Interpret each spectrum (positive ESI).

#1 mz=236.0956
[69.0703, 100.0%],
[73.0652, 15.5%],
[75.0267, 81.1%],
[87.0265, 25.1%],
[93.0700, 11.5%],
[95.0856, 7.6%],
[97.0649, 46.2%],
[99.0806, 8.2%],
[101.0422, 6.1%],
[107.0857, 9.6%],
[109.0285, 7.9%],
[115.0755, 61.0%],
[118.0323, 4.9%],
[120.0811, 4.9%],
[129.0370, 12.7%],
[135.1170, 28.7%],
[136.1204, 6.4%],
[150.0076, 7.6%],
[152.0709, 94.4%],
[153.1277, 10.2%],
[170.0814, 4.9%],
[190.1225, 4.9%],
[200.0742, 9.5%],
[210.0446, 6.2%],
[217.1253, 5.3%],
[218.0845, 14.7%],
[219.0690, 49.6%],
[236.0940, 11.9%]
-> Ion C9H18NO4S+, likely [M+H]+ of C9H17NO4S; structure open. Likely class: Carboxylic acids and derivatives. Observed at 86 s.
Ranked candidates for C9H17NO4S [M+H]+: 6-(2-amino-2-carboxyethyl)sulfanylhexanoic acid, NC(CSCCCCCC(=O)O)C(=O)O (36%) | something else (64%)
Peak assignments: m/z 236.0940 C9H18NO4S+ precursor | m/z 219.0690 C9H15O4S+ (NH3 lost) | m/z 218.0845 C9H16NO3S+ (H2O lost) | m/z 200.0742 C9H14NO2S+ (2 H2O lost) | m/z 170.0814 C8H12NO3+ (CH6OS lost) | m/z 152.0709 C8H10NO2+ (CH8O2S lost) | m/z 129.0370 C6H9OS+ | m/z 120.0811 C8H10N+ | m/z 118.0323 C4H8NOS+ | m/z 115.0755 C6H11O2+ | m/z 109.0285 C6H5O2+ | m/z 107.0857 C8H11+ | m/z 101.0422 C5H9S+ | m/z 99.0806 C6H11O+ | m/z 97.0649 C6H9O+ | m/z 95.0856 C7H11+ | m/z 93.0700 C7H9+ | m/z 87.0265 C4H7S+ | m/z 75.0267 C3H7S+ | m/z 73.0652 C4H9O+ | m/z 69.0703 C5H9+

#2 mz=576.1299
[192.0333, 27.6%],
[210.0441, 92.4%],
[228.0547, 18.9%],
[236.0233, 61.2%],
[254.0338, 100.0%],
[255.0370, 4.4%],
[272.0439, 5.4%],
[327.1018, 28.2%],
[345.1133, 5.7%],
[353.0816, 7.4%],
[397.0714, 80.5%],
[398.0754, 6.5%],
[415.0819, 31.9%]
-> No confident match or formula. Observed at 87 s.

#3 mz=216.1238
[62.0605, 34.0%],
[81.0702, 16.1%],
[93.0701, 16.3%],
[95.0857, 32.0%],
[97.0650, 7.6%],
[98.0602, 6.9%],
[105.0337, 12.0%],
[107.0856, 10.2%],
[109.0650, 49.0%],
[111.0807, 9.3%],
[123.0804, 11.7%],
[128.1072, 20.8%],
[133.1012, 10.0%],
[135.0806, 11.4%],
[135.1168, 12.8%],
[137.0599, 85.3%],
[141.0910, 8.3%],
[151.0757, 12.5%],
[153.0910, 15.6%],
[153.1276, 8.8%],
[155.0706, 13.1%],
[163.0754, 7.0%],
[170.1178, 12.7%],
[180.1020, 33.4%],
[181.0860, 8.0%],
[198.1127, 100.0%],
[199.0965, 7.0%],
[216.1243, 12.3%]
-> Ion formula C10H18NO4+; adduct and structure open. Observed at 88 s.
Peak assignments: m/z 216.1243 C10H18NO4+ precursor | m/z 199.0965 C10H15O4+ (NH3 lost) | m/z 198.1127 C10H16NO3+ (H2O lost) | m/z 181.0860 C10H13O3+ (H2O + NH3 lost) | m/z 180.1020 C10H14NO2+ (2 H2O lost) | m/z 170.1178 C9H16NO2+ (CH2O2 lost) | m/z 163.0754 C10H11O2+ (2 H2O + NH3 lost) | m/z 155.0706 C8H11O3+ (C2H7NO lost) | m/z 153.0910 C9H13O2+ (CH5NO2 lost) | m/z 151.0757 C9H11O2+ (CH7NO2 lost) | m/z 141.0910 C8H13O2+ (C2H5NO2 lost) | m/z 137.0599 C8H9O2+ (C2H9NO2 lost) | m/z 135.0806 C9H11O+ (CH7NO3 lost) | m/z 128.1072 C7H14NO+ (C3H4O3 lost) | m/z 123.0804 C8H11O+ (C2H7NO3 lost) | m/z 111.0807 C7H11O+ | m/z 109.0650 C7H9O+ | m/z 107.0856 C8H11+ | m/z 105.0337 C7H5O+ | m/z 98.0602 C5H8NO+ | m/z 97.0650 C6H9O+ | m/z 95.0857 C7H11+ | m/z 93.0701 C7H9+ | m/z 81.0702 C6H9+ | m/z 62.0605 C2H8NO+

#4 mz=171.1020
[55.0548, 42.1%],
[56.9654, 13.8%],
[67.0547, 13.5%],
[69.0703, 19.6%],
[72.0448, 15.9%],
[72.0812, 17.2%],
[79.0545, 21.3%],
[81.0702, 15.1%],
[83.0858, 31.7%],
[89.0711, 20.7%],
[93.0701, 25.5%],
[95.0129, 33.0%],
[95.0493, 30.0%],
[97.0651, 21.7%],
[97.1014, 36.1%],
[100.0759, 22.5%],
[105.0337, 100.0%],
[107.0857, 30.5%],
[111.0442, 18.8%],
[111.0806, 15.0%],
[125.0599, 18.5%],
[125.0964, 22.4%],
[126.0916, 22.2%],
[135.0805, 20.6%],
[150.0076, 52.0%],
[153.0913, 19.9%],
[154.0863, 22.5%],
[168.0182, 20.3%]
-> Ion formula C9H15O3+; adduct and structure open. Observed at 88 s.
Peak assignments: m/z 153.0913 C9H13O2+ (H2O lost) | m/z 135.0805 C9H11O+ (2 H2O lost) | m/z 125.0964 C8H13O+ (CH2O2 lost) | m/z 125.0599 C7H9O2+ (C2H6O lost) | m/z 111.0806 C7H11O+ (C2H4O2 lost) | m/z 111.0442 C6H7O2+ (C3H8O lost) | m/z 107.0857 C8H11+ (CH2O2 + H2O lost) | m/z 105.0337 C7H5O+ (C2H10O2 lost) | m/z 97.1014 C7H13+ (C2H2O3 lost) | m/z 97.0651 C6H9O+ (C3H6O2 lost) | m/z 95.0493 C6H7O+ (C3H8O2 lost) | m/z 93.0701 C7H9+ (C2H6O3 lost) | m/z 83.0858 C6H11+ (C3H4O3 lost) | m/z 81.0702 C6H9+ (C3H6O3 lost) | m/z 79.0545 C6H7+ (C3H8O3 lost) | m/z 69.0703 C5H9+ | m/z 67.0547 C5H7+ | m/z 55.0548 C4H7+

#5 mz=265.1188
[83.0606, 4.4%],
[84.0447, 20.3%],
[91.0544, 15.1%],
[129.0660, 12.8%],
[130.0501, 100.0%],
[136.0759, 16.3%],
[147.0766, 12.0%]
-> Putatively Phenylacetylglutamine (C13H16N2O4, [M+H]+): NC(=O)CCC(NC(=O)Cc1ccccc1)C(=O)O Stereochemistry is not determined. Observed at 88 s.
Peak assignments: m/z 147.0766 C5H11N2O3+ from *NC(CCC(N)=O)C(=O)O | m/z 136.0759 C8H10NO+ from *NC(=O)Cc1ccccc1 | m/z 130.0501 C5H8NO3+ from *C(CCC(N)=O)C(=O)O | m/z 129.0660 C5H9N2O2+ | m/z 91.0544 C7H7+ benzyl/tropylium | m/z 84.0447 C4H6NO+ | m/z 83.0606 C4H7N2+

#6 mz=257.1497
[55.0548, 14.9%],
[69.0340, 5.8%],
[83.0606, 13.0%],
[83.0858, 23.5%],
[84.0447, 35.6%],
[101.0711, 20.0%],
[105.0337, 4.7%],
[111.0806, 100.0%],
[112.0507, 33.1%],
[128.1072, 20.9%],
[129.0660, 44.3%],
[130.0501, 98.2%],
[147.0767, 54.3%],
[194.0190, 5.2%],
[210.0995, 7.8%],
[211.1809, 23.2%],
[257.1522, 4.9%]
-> Ion formula C12H21N2O4+; adduct and structure open. Observed at 89 s.
Peak assignments: m/z 257.1522 C12H21N2O4+ precursor | m/z 147.0767 C5H11N2O3+ | m/z 130.0501 C5H8NO3+ | m/z 129.0660 C5H9N2O2+ | m/z 128.1072 C7H14NO+ | m/z 111.0806 C7H11O+ | m/z 105.0337 C7H5O+ | m/z 101.0711 C4H9N2O+ | m/z 84.0447 C4H6NO+ | m/z 83.0858 C6H11+ | m/z 83.0606 C4H7N2+ | m/z 69.0340 C4H5O+ | m/z 55.0548 C4H7+

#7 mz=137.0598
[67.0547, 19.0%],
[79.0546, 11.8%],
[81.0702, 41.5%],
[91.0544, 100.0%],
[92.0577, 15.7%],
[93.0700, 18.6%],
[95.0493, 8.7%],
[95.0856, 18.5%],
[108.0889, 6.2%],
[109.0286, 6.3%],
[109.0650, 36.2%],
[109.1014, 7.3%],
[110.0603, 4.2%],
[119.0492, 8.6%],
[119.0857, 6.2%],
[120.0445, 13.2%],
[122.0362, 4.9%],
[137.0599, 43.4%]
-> Ion formula C8H9O2+; adduct and structure open. Observed at 90 s.
Peak assignments: m/z 137.0599 C8H9O2+ precursor | m/z 119.0492 C8H7O+ (H2O lost) | m/z 109.0650 C7H9O+ (CO lost) | m/z 109.0286 C6H5O2+ (C2H4 lost) | m/z 95.0493 C6H7O+ (C2H2O lost) | m/z 93.0700 C7H9+ (CO2 lost) | m/z 91.0544 C7H7+ (CH2O2 lost) | m/z 81.0702 C6H9+ (C2O2 lost) | m/z 79.0546 C6H7+ (C2H2O2 lost) | m/z 67.0547 C5H7+ (C3H2O2 lost)

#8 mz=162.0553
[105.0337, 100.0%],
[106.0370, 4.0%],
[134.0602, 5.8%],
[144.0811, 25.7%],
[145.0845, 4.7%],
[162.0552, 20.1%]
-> Ion formula C9H8NO2+; adduct and structure open. Observed at 92 s.
Peak assignments: m/z 162.0552 C9H8NO2+ precursor | m/z 134.0602 C8H8NO+ (CO lost) | m/z 105.0337 C7H5O+ (C2H3NO lost)

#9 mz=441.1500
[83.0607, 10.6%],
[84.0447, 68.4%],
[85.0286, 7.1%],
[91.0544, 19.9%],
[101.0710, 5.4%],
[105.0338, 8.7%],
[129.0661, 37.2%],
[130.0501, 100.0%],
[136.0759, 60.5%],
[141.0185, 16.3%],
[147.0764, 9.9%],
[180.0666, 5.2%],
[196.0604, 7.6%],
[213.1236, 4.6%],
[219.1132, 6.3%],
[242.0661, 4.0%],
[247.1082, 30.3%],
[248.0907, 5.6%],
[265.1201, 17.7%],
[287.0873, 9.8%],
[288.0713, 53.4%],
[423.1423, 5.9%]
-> Ion C19H25N2O10+, likely [M+H]+ of C19H24N2O10; structure open. Likely class: Carboxylic acids and derivatives. Observed at 92 s.
Ranked candidates for C19H24N2O10 [M+H]+: NC(=O)CCC(NC(=O)Cc1ccccc1)C(=O)OC1OC(C(=O)O)C(O)C(O)C1O (in silico) (13%) | something else (87%)
Peak assignments: m/z 423.1423 C19H23N2O9+ (H2O lost) | m/z 288.0713 C11H14NO8+ | m/z 287.0873 C11H15N2O7+ | m/z 247.1082 C13H15N2O3+ | m/z 242.0661 C10H12NO6+ | m/z 219.1132 C12H15N2O2+ | m/z 213.1236 C10H17N2O3+ | m/z 196.0604 C9H10NO4+ | m/z 180.0666 C9H10NO3+ | m/z 147.0764 C5H11N2O3+ | m/z 141.0185 C6H5O4+ | m/z 136.0759 C8H10NO+ | m/z 130.0501 C5H8NO3+ | m/z 129.0661 C5H9N2O2+ | m/z 105.0338 C7H5O+ | m/z 101.0710 C4H9N2O+ | m/z 91.0544 C7H7+ | m/z 85.0286 C4H5O2+ | m/z 84.0447 C4H6NO+ | m/z 83.0607 C4H7N2+

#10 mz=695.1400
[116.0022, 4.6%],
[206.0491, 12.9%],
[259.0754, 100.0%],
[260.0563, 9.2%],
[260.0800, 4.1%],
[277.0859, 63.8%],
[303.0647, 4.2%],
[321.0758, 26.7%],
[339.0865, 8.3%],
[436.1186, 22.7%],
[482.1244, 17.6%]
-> No annotation. Observed at 92 s.

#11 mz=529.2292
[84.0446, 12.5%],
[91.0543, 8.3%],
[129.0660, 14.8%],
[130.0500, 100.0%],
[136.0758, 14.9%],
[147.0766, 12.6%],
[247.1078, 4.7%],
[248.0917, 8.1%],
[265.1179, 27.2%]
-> Ion formula C26H33N4O8+; adduct and structure open. Likely class: Carboxylic acids and derivatives. Observed at 93 s.
Ranked candidates for C13H16N2O4 [2M+H]+: Phenylacetylglutamine, NC(=O)CCC(NC(=O)Cc1ccccc1)C(=O)O (30%) | something else (70%)
Peak assignments: m/z 265.1179 C13H17N2O4+ | m/z 248.0917 C13H14NO4+ | m/z 247.1078 C13H15N2O3+ | m/z 147.0766 C5H11N2O3+ | m/z 136.0758 C8H10NO+ | m/z 130.0500 C5H8NO3+ | m/z 129.0660 C5H9N2O2+ | m/z 91.0543 C7H7+ | m/z 84.0446 C4H6NO+

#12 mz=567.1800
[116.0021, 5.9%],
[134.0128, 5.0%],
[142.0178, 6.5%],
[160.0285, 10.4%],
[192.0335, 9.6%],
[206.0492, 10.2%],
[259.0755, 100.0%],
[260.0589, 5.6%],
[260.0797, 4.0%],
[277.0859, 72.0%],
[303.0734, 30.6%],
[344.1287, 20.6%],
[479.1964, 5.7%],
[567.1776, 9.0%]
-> Not annotated. Observed at 94 s.

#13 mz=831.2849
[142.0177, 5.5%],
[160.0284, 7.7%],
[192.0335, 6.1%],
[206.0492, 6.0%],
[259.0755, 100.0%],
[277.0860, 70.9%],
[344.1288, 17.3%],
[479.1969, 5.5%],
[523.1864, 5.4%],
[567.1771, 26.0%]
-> Not annotated. Observed at 94 s.

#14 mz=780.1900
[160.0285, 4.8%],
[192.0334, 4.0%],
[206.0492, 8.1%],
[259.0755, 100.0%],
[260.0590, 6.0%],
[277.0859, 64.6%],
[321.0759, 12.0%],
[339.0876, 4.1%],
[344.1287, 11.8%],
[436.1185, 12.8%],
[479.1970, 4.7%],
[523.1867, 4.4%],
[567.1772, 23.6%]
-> Not annotated. Observed at 95 s.

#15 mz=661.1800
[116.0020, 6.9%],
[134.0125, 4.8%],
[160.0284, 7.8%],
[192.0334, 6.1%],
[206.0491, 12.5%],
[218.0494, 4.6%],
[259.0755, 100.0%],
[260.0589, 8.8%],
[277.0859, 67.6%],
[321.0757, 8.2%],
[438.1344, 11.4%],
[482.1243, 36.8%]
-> Unassigned. Observed at 95 s.

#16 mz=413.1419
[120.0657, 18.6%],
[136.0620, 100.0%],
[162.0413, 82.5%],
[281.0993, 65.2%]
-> Level 2: N6-Threonylcarbamoyladenosine | C15H20N6O8 | [M+H]+ | CC(O)C(NC(=O)Nc1ncnc2c1ncn2C1OC(CO)C(O)C1O)C(=O)O. Observed at 95 s.
Peak assignments: m/z 281.0993 C10H13N6O4+ from *n1cnc2c(NC(=O)NC(C(=O)O)C(C)O)ncnc21 | m/z 162.0413 C6H4N5O+ | m/z 136.0620 C5H6N5+ protonated adenine | m/z 120.0657 C4H10NO3+ from *NC(C(=O)O)C(C)O

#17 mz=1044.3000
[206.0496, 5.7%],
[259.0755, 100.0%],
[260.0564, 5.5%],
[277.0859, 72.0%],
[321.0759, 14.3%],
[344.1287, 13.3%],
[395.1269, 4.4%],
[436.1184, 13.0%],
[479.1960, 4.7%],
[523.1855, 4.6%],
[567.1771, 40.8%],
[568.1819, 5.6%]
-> Unassigned. Observed at 96 s.

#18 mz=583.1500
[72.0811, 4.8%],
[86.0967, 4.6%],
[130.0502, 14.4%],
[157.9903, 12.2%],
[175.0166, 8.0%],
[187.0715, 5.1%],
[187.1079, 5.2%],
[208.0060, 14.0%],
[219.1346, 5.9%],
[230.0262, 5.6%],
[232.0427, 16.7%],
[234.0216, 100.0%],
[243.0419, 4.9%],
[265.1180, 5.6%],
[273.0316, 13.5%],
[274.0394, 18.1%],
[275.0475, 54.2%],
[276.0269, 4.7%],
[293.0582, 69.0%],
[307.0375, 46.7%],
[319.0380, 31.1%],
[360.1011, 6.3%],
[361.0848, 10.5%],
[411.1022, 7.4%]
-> Unknown. Observed at 97 s.

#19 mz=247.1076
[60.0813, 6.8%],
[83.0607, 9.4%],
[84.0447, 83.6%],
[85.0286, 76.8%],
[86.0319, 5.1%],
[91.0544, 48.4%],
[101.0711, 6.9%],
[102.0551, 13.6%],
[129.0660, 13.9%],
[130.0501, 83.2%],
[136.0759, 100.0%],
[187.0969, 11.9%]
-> Phenylacetylglutamine, NC(=O)CCC(NC(=O)Cc1ccccc1)C(=O)O; C13H16N2O4, [M+H-H2O]+. No standard was run. Likely class: Carboxylic acids and derivatives. Observed at 97 s.
Ranked candidates: Phenylacetylglutamine, NC(=O)CCC(NC(=O)Cc1ccccc1)C(=O)O as [M+H-H2O]+ (90%) | Antineoplaston A10, O=C1CCC(NC(=O)Cc2ccccc2)C(=O)N1 as [M+H]+ (7%) | something else (3%)
Peak assignments: m/z 136.0759 C8H10NO+ from *NC(=O)Cc1ccccc1 | m/z 130.0501 C5H8NO3+ from *C(CCC(N)=O)C(=O)O | m/z 129.0660 C5H9N2O2+ | m/z 102.0551 C4H8NO2+ | m/z 101.0711 C4H9N2O+ | m/z 91.0544 C7H7+ benzyl/tropylium | m/z 85.0286 C4H5O2+ | m/z 84.0447 C4H6NO+ | m/z 83.0607 C4H7N2+ | m/z 60.0813 C3H10N+

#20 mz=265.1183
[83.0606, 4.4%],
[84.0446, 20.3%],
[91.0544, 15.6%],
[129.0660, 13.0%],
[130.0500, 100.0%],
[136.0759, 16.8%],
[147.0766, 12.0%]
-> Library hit: Phenylacetylglutamine; C13H16N2O4; [M+H]+; OC(=O)C(CCC(N)=O)NC(=O)Cc1ccccc1. Regioisomers cannot be ruled out by MS2. Observed at 99 s.
Peak assignments: m/z 147.0766 C5H11N2O3+ from *NC(CCC(N)=O)C(=O)O | m/z 136.0759 C8H10NO+ from *NC(=O)Cc1ccccc1 | m/z 130.0500 C5H8NO3+ from *C(CCC(N)=O)C(=O)O | m/z 129.0660 C5H9N2O2+ | m/z 91.0544 C7H7+ benzyl/tropylium | m/z 84.0446 C4H6NO+ | m/z 83.0606 C4H7N2+

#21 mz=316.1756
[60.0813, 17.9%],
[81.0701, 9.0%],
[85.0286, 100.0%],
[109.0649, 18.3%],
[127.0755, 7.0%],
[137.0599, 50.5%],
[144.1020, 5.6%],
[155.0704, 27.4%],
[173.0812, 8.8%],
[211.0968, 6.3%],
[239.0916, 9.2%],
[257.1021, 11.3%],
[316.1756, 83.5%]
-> acylcarnitine; CAR 8:2;O2; C15H25NO6; [M+H]+. Only the carbons, unsaturation and extra oxygens of the chain are known. Observed at 100 s.
Peak assignments: m/z 316.1756 C15H26NO6+ precursor | m/z 257.1021 C12H17O6+ (C3H9N lost) | m/z 239.0916 C12H15O5+ (C3H11NO lost) | m/z 211.0968 C11H15O4+ | m/z 173.0812 C8H13O4+ | m/z 155.0704 C8H11O3+ | m/z 144.1020 C7H14NO2+ | m/z 137.0599 C8H9O2+ | m/z 127.0755 C7H11O2+ | m/z 109.0649 C7H9O+ | m/z 85.0286 C4H5O2+ | m/z 81.0701 C6H9+ | m/z 60.0813 C3H10N+

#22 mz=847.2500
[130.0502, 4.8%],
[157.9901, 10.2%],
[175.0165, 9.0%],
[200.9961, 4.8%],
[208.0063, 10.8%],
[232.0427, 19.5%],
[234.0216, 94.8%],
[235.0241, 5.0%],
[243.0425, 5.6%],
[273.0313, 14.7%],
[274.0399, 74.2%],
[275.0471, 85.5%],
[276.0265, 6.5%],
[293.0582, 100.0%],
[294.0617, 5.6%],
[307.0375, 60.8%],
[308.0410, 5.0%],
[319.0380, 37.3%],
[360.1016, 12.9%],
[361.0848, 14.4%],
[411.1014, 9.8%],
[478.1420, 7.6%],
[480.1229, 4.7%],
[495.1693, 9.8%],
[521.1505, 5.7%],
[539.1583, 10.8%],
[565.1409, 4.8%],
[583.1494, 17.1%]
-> Not annotated. Observed at 102 s.

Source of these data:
Organism or sample type: Homo sapiens
MS platform: Q Exactive
Study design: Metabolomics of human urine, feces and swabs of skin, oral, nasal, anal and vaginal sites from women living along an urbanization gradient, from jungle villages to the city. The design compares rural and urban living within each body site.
Method: C18 positive ESI, Q Exactive
Extract: methanol
Clinical group: healthy
Material: urine
Dataset: Amerindians UrbanizationGradient
